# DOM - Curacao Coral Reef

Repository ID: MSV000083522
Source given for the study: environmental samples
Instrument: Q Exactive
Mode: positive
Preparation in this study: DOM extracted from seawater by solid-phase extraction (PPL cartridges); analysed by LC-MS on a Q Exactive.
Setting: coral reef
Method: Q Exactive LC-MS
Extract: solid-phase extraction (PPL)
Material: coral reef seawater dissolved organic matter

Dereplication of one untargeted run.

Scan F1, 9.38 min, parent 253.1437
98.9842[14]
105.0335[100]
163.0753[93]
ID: Ion C14H21O4+, likely [M+H]+ of C14H20O4; structure open. Likely class: Benzene and substituted derivatives.
Peak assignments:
  105.0335 C7H5O+
  163.0753 C10H11O2+ (loss of C4H10O2)

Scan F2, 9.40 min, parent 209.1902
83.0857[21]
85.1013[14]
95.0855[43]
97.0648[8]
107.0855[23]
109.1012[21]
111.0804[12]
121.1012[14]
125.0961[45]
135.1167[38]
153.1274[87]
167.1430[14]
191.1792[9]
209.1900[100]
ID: The ion is C14H25O+.
Possible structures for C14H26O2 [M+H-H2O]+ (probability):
  2,4,7,9-Tetramethyl-5-decyne-4,7-diol, CC(C)CC(C)(O)C#CC(C)(O)CC(C)C 30%
  not listed 70%
Peak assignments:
  83.0857 C6H11+
  85.1013 C6H13+
  95.0855 C7H11+
  97.0648 C6H9O+
  107.0855 C8H11+
  109.1012 C8H13+
  111.0804 C7H11O+ (loss of C7H14)
  121.1012 C9H13+ (loss of C5H12O)
  125.0961 C8H13O+ (loss of C6H12)
  135.1167 C10H15+ (loss of C4H10O)
  153.1274 C10H17O+ (loss of C4H8)
  167.1430 C11H19O+ (loss of C3H6)
  191.1792 C14H23+ (loss of H2O)
  209.1900 precursor

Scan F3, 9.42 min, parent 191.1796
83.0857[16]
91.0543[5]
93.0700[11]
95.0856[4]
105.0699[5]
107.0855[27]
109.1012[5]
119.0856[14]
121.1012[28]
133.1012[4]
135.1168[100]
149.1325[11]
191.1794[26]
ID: The ion is C14H23+.
Peak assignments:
  83.0857 C6H11+
  91.0543 C7H7+
  93.0700 C7H9+ (loss of C7H14)
  95.0856 C7H11+ (loss of C7H12)
  105.0699 C8H9+ (loss of C6H14)
  107.0855 C8H11+ (loss of C6H12)
  109.1012 C8H13+ (loss of C6H10)
  119.0856 C9H11+ (loss of C5H12)
  121.1012 C9H13+ (loss of C5H10)
  133.1012 C10H13+ (loss of C4H10)
  135.1168 C10H15+ (loss of C4H8)
  149.1325 C11H17+ (loss of C3H6)
  191.1794 precursor

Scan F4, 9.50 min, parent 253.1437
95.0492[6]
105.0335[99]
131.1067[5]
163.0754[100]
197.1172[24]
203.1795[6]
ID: Ion C14H21O4+, likely [M+H]+ of C14H20O4; structure open. Likely class: Benzene and substituted derivatives.
Possible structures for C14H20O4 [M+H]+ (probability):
  1-(1-methoxypropan-2-yloxy)propan-2-yl benzoate, COCC(C)OCC(C)OC(=O)c1ccccc1 9%
  3-(3-methoxypropoxy)propyl benzoate, COCCCOCCCOC(=O)c1ccccc1 7%
  2-(2-methoxypropoxy)propyl benzoate, COC(C)COC(C)COC(=O)c1ccccc1 5%
  not listed 79%
Peak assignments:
  95.0492 C6H7O+
  105.0335 C7H5O+
  131.1067 C7H15O2+
  163.0754 C10H11O2+ (loss of C4H10O2)
  197.1172 C11H17O3+ (loss of C3H4O)

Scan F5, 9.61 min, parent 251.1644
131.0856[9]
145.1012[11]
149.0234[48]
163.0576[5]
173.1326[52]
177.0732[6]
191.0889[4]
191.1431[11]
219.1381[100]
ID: Ion C15H23O3+, likely [M+H]+ of C15H22O3; structure open.
Possible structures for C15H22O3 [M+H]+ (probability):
  C=C1C2CCC(C)(C)C1CCC(=O)C2C(=O)OC 6%
  3-(2-adamantyl)-2-(methoxymethyl)prop-2-enoic acid, COCC(=CC1C2CC3CC(C2)CC1C3)C(=O)O 4%
  not listed 90%
Peak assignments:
  131.0856 C10H11+
  145.1012 C11H13+
  173.1326 C13H17+ (loss of C2H6O3)
  191.1431 C13H19O+ (loss of C2H4O2)
  219.1381 C14H19O2+ (loss of CH4O)

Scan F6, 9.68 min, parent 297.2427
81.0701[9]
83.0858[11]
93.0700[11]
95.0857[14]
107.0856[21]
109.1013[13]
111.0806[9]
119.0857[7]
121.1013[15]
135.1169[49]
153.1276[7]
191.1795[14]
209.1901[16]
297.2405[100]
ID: No annotation.

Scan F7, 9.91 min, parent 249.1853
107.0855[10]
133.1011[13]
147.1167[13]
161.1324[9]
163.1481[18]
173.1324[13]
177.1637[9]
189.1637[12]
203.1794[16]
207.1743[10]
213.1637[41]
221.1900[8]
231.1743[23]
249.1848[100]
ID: Ion C16H25O2+, likely [M+H]+ of C16H24O2; structure open.
Peak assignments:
  107.0855 C8H11+
  133.1011 C10H13+
  147.1167 C11H15+
  161.1324 C12H17+ (loss of C4H8O2)
  163.1481 C12H19+ (loss of C4H6O2)
  173.1324 C13H17+ (loss of C3H8O2)
  177.1637 C13H21+ (loss of C3H4O2)
  189.1637 C14H21+ (loss of C2H4O2)
  203.1794 C15H23+ (loss of CH2O2)
  207.1743 C14H23O+ (loss of C2H2O)
  213.1637 C16H21+ (loss of 2 H2O)
  221.1900 C15H25O+ (loss of CO)
  231.1743 C16H23O+ (loss of H2O)
  249.1848 precursor

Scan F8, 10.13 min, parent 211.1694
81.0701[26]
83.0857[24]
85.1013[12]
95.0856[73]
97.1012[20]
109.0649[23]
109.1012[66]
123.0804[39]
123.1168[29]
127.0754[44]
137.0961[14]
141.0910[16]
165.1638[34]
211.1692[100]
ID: Ion C13H23O2+, likely [M+H]+ of C13H22O2; structure open.
Peak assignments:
  81.0701 C6H9+
  83.0857 C6H11+
  85.1013 C6H13+
  95.0856 C7H11+
  97.1012 C7H13+
  109.0649 C7H9O+
  109.1012 C8H13+
  123.0804 C8H11O+ (loss of C5H12O)
  123.1168 C9H15+ (loss of C4H8O2)
  127.0754 C7H11O2+ (loss of C6H12)
  137.0961 C9H13O+ (loss of C4H10O)
  141.0910 C8H13O2+ (loss of C5H10)
  165.1638 C12H21+ (loss of CH2O2)
  211.1692 precursor

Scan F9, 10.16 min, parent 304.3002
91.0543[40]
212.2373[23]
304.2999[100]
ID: Benzododecinium, CCCCCCCCCCCC[N+](C)(C)Cc1ccccc1 or a close isomer (C21H38N, [M]+). Likely class: Benzene and substituted derivatives.
Possible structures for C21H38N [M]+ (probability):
  Benzododecinium, CCCCCCCCCCCC[N+](C)(C)Cc1ccccc1 97%
  not listed 3%
Peak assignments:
  91.0543 C7H7+
  212.2373 C14H30N+ (loss of C7H8)
  304.2999 precursor

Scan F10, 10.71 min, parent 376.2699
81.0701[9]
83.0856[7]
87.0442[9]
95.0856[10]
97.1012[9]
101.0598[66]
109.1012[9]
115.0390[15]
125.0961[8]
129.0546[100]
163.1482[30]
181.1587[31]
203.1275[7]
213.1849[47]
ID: Ion C19H38NO6+, likely [M+NH4]+ of C19H34O6; structure open.
Peak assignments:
  81.0701 C6H9+
  83.0856 C6H11+
  87.0442 C4H7O2+
  95.0856 C7H11+
  97.1012 C7H13+
  101.0598 C5H9O2+
  109.1012 C8H13+
  115.0390 C5H7O3+
  125.0961 C8H13O+
  129.0546 C6H9O3+
  163.1482 C12H19+
  181.1587 C12H21O+
  203.1275 C10H19O4+
  213.1849 C13H25O2+

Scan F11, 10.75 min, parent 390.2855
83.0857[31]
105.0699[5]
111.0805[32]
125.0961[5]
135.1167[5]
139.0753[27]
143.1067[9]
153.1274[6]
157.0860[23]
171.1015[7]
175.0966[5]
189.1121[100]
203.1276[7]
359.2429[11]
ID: The ion is C20H40NO6+.
Peak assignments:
  83.0857 C6H11+
  105.0699 C8H9+
  111.0805 C7H11O+
  125.0961 C8H13O+
  135.1167 C10H15+
  139.0753 C8H11O2+
  143.1067 C8H15O2+
  153.1274 C10H17O+
  157.0860 C8H13O3+
  171.1015 C9H15O3+
  175.0966 C8H15O4+
  189.1121 C9H17O4+
  203.1276 C10H19O4+
  359.2429 C19H35O6+ (loss of CH5N)

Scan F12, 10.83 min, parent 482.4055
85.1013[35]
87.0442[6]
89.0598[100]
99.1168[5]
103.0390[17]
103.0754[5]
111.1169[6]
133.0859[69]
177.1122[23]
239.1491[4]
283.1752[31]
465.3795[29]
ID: Ion C25H56NO7+, likely [M+NH4]+ of C25H52O7; structure open. Likely class: Organooxygen compounds.
Possible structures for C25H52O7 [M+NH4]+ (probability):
  CCCCCCCCCCCCCOCCOCCOCCOCCOCCOCCO 30%
  CC(C)CCCCCCCCCCOCCOCCOCCOCCOCCOCCO 9%
  not listed 61%
Peak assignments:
  85.1013 C6H13+
  87.0442 C4H7O2+
  99.1168 C7H15+
  103.0390 C4H7O3+
  103.0754 C5H11O2+
  111.1169 C8H15+
  239.1491 C10H23O6+
  283.1752 C12H27O7+
  465.3795 C25H53O7+ (loss of NH3)

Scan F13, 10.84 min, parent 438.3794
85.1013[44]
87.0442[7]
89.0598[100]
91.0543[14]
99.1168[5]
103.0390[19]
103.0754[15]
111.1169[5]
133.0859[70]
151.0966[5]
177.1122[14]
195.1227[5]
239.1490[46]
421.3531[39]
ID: Ion C23H52NO6+, likely [M+NH4]+ of C23H48O6; structure open.
Possible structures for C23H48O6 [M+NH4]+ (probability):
  2-[2-[2-[2-(2-tridecoxyethoxy)ethoxy]ethoxy]ethoxy]ethanol, CCCCCCCCCCCCCOCCOCCOCCOCCOCCO 30%
  not listed 70%
Peak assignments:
  85.1013 C6H13+
  87.0442 C4H7O2+
  91.0543 C7H7+
  99.1168 C7H15+
  103.0390 C4H7O3+
  103.0754 C5H11O2+
  111.1169 C8H15+
  151.0966 C6H15O4+
  195.1227 C8H19O5+
  239.1490 C10H23O6+
  421.3531 C23H49O6+ (loss of NH3)

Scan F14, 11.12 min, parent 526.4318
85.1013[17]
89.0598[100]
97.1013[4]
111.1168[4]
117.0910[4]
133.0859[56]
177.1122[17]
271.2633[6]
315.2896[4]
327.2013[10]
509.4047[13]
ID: Ion C27H60NO8+, likely [M+NH4]+ of C27H56O8; structure open. Likely class: Organooxygen compounds.
Possible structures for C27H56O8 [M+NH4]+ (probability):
  CCCCCCCCCCCCCOCCOCCOCCOCCOCCOCCOCCO 19%
  CCCCCCCCCCCC(C)OCCOCCOCCOCCOCCOCCOCCO (in silico) 10%
  not listed 71%
Peak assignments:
  85.1013 C6H13+
  97.1013 C7H13+
  111.1168 C8H15+
  117.0910 C6H13O2+
  271.2633 C17H35O2+
  327.2013 C14H31O8+
  509.4047 C27H57O8+ (loss of NH3)

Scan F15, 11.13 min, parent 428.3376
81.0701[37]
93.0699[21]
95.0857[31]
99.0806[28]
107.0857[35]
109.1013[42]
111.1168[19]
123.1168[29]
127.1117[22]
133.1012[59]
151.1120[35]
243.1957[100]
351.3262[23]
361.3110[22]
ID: The ion is C24H46NO5+.
Peak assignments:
  81.0701 C6H9+
  93.0699 C7H9+
  95.0857 C7H11+
  99.0806 C6H11O+
  107.0857 C8H11+
  109.1013 C8H13+
  111.1168 C8H15+
  123.1168 C9H15+
  127.1117 C8H15O+
  133.1012 C10H13+
  151.1120 C10H15O+
  243.1957 C14H27O3+
  351.3262 C23H43O2+ (loss of CH3NO3)

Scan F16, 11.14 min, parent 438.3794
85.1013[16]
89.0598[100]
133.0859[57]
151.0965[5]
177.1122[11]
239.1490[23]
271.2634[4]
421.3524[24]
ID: Ion C23H52NO6+, likely [M+NH4]+ of C23H48O6; structure open.
Possible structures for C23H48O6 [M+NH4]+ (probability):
  2-[2-[2-[2-(2-tridecoxyethoxy)ethoxy]ethoxy]ethoxy]ethanol, CCCCCCCCCCCCCOCCOCCOCCOCCOCCO 30%
  not listed 70%
Peak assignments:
  85.1013 C6H13+
  151.0965 C6H15O4+
  239.1490 C10H23O6+
  421.3524 C23H49O6+ (loss of NH3)

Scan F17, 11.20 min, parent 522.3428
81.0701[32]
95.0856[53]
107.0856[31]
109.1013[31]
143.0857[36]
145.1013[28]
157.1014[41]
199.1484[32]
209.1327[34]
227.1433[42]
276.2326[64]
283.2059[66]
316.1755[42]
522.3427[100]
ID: The ion is C29H48NO7+.
Peak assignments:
  81.0701 C6H9+
  95.0856 C7H11+
  107.0856 C8H11+
  109.1013 C8H13+
  143.0857 C11H11+
  145.1013 C11H13+
  157.1014 C12H13+
  199.1484 C15H19+
  209.1327 C16H17+
  227.1433 C16H19O+
  276.2326 C18H30NO+
  283.2059 C20H27O+
  316.1755 C15H26NO6+
  522.3427 precursor

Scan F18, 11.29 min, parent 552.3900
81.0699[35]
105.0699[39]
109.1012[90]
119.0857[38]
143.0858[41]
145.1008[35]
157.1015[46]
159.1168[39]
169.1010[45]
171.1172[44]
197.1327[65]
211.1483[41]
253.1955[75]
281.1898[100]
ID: Ion C31H54NO7+, likely [M+NH4]+ of C31H50O7; structure open.
Peak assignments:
  81.0699 C6H9+
  105.0699 C8H9+
  109.1012 C8H13+
  119.0857 C9H11+
  143.0858 C11H11+
  145.1008 C11H13+
  157.1015 C12H13+
  159.1168 C12H15+
  169.1010 C13H13+
  171.1172 C13H15+
  197.1327 C15H17+
  211.1483 C16H19+
  253.1955 C19H25+
  281.1898 C20H25O+

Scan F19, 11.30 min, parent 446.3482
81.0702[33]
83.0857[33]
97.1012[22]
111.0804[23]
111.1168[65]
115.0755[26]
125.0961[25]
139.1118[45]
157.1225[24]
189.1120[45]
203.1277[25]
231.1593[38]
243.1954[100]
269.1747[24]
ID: Ion C24H48NO6+, likely [M+NH4]+ of C24H44O6; structure open.
Peak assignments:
  81.0702 C6H9+
  83.0857 C6H11+
  97.1012 C7H13+
  111.0804 C7H11O+
  111.1168 C8H15+
  115.0755 C6H11O2+
  125.0961 C8H13O+
  139.1118 C9H15O+
  157.1225 C9H17O2+
  189.1120 C9H17O4+
  203.1277 C10H19O4+
  231.1593 C12H23O4+
  243.1954 C14H27O3+

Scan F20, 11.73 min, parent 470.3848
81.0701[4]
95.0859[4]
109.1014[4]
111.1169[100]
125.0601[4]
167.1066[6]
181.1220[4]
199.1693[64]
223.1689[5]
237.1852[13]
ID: The ion is C27H52NO5+.
Peak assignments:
  81.0701 C6H9+
  95.0859 C7H11+
  109.1014 C8H13+
  111.1169 C8H15+
  125.0601 C7H9O2+
  167.1066 C10H15O2+
  181.1220 C11H17O2+
  199.1693 C12H23O2+
  223.1689 C14H23O2+
  237.1852 C15H25O2+

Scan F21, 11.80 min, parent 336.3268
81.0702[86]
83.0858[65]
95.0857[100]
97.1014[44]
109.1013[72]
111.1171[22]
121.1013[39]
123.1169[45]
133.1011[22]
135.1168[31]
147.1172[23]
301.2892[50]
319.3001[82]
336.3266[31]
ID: Ion C22H42NO+, likely [M+H]+ of C22H41NO; structure open.
Peak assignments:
  81.0702 C6H9+
  83.0858 C6H11+
  95.0857 C7H11+
  97.1014 C7H13+
  109.1013 C8H13+
  111.1171 C8H15+
  121.1013 C9H13+
  123.1169 C9H15+
  133.1011 C10H13+
  135.1168 C10H15+
  147.1172 C11H15+
  301.2892 C22H37+ (loss of H2O + NH3)
  319.3001 C22H39O+ (loss of NH3)
  336.3266 precursor

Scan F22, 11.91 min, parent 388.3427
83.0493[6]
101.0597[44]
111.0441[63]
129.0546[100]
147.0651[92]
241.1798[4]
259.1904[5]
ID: The ion is C22H46NO4+.
Peak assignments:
  83.0493 C5H7O+
  101.0597 C5H9O2+
  111.0441 C6H7O2+
  129.0546 C6H9O3+
  147.0651 C6H11O4+
  259.1904 C14H27O4+

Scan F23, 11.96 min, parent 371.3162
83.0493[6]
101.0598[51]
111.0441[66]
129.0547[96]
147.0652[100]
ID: Di(2-ethylhexyl) adipate, C22H42O4, [M+H]+, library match (level 2). SMILES CCCCC(CC)COC(=O)CCCCC(=O)OCC(CC)CCCC.
Peak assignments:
  83.0493 C5H7O+
  101.0598 C5H9O2+
  111.0441 C6H7O2+
  129.0547 C6H9O3+
  147.0652 C6H11O4+

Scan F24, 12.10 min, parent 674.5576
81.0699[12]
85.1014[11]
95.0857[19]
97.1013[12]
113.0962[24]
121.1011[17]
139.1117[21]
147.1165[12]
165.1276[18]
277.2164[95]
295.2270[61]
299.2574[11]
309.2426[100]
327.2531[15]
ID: The ion is C38H76NO8+.
Peak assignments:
  81.0699 C6H9+
  85.1014 C6H13+
  95.0857 C7H11+
  97.1013 C7H13+
  113.0962 C7H13O+
  121.1011 C9H13+
  139.1117 C9H15O+
  147.1165 C11H15+
  165.1276 C11H17O+
  277.2164 C18H29O2+
  295.2270 C18H31O3+
  299.2574 C18H35O3+
  309.2426 C19H33O3+
  327.2531 C19H35O4+

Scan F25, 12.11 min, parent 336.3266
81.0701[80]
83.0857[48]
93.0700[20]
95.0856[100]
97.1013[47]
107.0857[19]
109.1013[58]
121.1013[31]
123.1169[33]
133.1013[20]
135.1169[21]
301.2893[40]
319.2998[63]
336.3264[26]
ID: The ion is C22H42NO+.
Peak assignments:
  81.0701 C6H9+
  83.0857 C6H11+
  93.0700 C7H9+
  95.0856 C7H11+
  97.1013 C7H13+
  107.0857 C8H11+
  109.1013 C8H13+
  121.1013 C9H13+
  123.1169 C9H15+
  133.1013 C10H13+
  135.1169 C10H15+
  301.2893 C22H37+ (loss of H2O + NH3)
  319.2998 C22H39O+ (loss of NH3)
  336.3264 precursor

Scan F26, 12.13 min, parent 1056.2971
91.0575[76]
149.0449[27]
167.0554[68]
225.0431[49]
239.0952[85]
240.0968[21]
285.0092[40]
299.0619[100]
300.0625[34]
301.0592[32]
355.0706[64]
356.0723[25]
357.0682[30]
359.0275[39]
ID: Unknown.

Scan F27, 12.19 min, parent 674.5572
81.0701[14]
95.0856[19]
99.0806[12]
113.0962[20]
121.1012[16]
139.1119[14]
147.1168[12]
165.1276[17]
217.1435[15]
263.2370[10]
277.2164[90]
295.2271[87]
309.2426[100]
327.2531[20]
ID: The ion is C38H76NO8+.
Peak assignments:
  81.0701 C6H9+
  95.0856 C7H11+
  99.0806 C6H11O+
  113.0962 C7H13O+
  121.1012 C9H13+
  139.1119 C9H15O+
  147.1168 C11H15+
  165.1276 C11H17O+
  217.1435 C11H21O4+
  263.2370 C18H31O+
  277.2164 C18H29O2+
  295.2271 C18H31O3+
  309.2426 C19H33O3+
  327.2531 C19H35O4+

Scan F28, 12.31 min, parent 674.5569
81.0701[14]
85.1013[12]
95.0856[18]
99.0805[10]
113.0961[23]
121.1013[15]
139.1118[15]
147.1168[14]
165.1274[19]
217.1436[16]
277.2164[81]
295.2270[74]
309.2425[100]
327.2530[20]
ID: The ion is C38H76NO8+.
Peak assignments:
  81.0701 C6H9+
  85.1013 C6H13+
  95.0856 C7H11+
  99.0805 C6H11O+
  113.0961 C7H13O+
  121.1013 C9H13+
  139.1118 C9H15O+
  147.1168 C11H15+
  165.1274 C11H17O+
  217.1436 C11H21O4+
  277.2164 C18H29O2+
  295.2270 C18H31O3+
  309.2425 C19H33O3+
  327.2530 C19H35O4+

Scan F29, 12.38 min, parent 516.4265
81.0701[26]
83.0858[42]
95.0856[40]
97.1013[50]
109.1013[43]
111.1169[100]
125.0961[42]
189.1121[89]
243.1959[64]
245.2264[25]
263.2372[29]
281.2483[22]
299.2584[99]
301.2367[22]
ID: Ion C29H58NO6+, likely [M+NH4]+ of C29H54O6; structure open.
Peak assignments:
  81.0701 C6H9+
  83.0858 C6H11+
  95.0856 C7H11+
  97.1013 C7H13+
  109.1013 C8H13+
  111.1169 C8H15+
  125.0961 C8H13O+
  189.1121 C9H17O4+
  243.1959 C14H27O3+
  245.2264 C18H29+
  263.2372 C18H31O+
  281.2483 C18H33O2+
  299.2584 C18H35O3+
  301.2367 C17H33O4+

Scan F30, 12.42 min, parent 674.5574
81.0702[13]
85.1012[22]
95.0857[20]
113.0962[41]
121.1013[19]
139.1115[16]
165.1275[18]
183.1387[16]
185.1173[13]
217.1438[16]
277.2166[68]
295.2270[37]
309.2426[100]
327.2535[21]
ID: Ion C38H76NO8+, likely [M+NH4]+ of C38H72O8; structure open.
Peak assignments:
  81.0702 C6H9+
  85.1012 C6H13+
  95.0857 C7H11+
  113.0962 C7H13O+
  121.1013 C9H13+
  139.1115 C9H15O+
  165.1275 C11H17O+
  183.1387 C11H19O2+
  185.1173 C10H17O3+
  217.1438 C11H21O4+
  277.2166 C18H29O2+
  295.2270 C18H31O3+
  309.2426 C19H33O3+
  327.2535 C19H35O4+

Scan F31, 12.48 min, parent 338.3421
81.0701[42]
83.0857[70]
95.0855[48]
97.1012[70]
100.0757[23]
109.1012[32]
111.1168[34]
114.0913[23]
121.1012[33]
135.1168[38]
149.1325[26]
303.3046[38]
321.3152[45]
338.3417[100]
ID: The ion is C22H44NO+. Likely class: Fatty Acyls. May be an in-source fragment.
Peak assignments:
  81.0701 C6H9+
  83.0857 C6H11+
  95.0855 C7H11+
  97.1012 C7H13+
  100.0757 C5H10NO+
  109.1012 C8H13+
  111.1168 C8H15+
  114.0913 C6H12NO+
  121.1012 C9H13+
  135.1168 C10H15+
  149.1325 C11H17+
  303.3046 C22H39+ (loss of H2O + NH3)
  321.3152 C22H41O+ (loss of NH3)
  338.3417 precursor

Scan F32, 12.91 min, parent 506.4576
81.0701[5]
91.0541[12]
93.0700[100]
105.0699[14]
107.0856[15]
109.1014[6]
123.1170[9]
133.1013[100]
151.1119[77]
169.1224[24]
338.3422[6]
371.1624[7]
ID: The ion is C32H60NO3+.
Peak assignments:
  81.0701 C6H9+
  91.0541 C7H7+
  93.0700 C7H9+
  105.0699 C8H9+
  107.0856 C8H11+
  109.1014 C8H13+
  123.1170 C9H15+
  133.1013 C10H13+
  151.1119 C10H15O+
  169.1224 C10H17O2+
  338.3422 C22H44NO+

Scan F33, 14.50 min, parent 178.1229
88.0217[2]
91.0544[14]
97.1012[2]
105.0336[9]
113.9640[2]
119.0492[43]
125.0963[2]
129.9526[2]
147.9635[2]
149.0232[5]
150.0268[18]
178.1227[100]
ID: The ion is C11H16NO+.
Possible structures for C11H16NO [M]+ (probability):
  trimethyl(phenacyl)azanium, C[N+](C)(C)CC(=O)c1ccccc1 51%
  not listed 49%
Peak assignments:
  91.0544 C7H7+ (loss of C4H9NO)
  97.1012 C7H13+ (loss of C4H3NO)
  105.0336 C7H5O+ (loss of C4H11N)
  119.0492 C8H7O+ (loss of C3H9N)
  125.0963 C8H13O+ (loss of C3H3N)
  178.1227 precursor

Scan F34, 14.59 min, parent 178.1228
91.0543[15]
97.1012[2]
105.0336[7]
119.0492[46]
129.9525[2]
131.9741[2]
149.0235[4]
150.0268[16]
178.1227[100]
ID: The ion is C11H16NO+.
Possible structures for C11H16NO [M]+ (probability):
  trimethyl(phenacyl)azanium, C[N+](C)(C)CC(=O)c1ccccc1 51%
  not listed 49%
Peak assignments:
  91.0543 C7H7+ (loss of C4H9NO)
  97.1012 C7H13+ (loss of C4H3NO)
  105.0336 C7H5O+ (loss of C4H11N)
  119.0492 C8H7O+ (loss of C3H9N)
  178.1227 precursor

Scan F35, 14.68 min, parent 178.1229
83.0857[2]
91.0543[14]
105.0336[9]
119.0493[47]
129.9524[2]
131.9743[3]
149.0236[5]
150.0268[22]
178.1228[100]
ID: The ion is C11H16NO+.
Possible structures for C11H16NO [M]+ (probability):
  trimethyl(phenacyl)azanium, C[N+](C)(C)CC(=O)c1ccccc1 51%
  not listed 49%
Peak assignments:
  83.0857 C6H11+ (loss of C5H5NO)
  91.0543 C7H7+ (loss of C4H9NO)
  105.0336 C7H5O+ (loss of C4H11N)
  119.0493 C8H7O+ (loss of C3H9N)
  178.1228 precursor
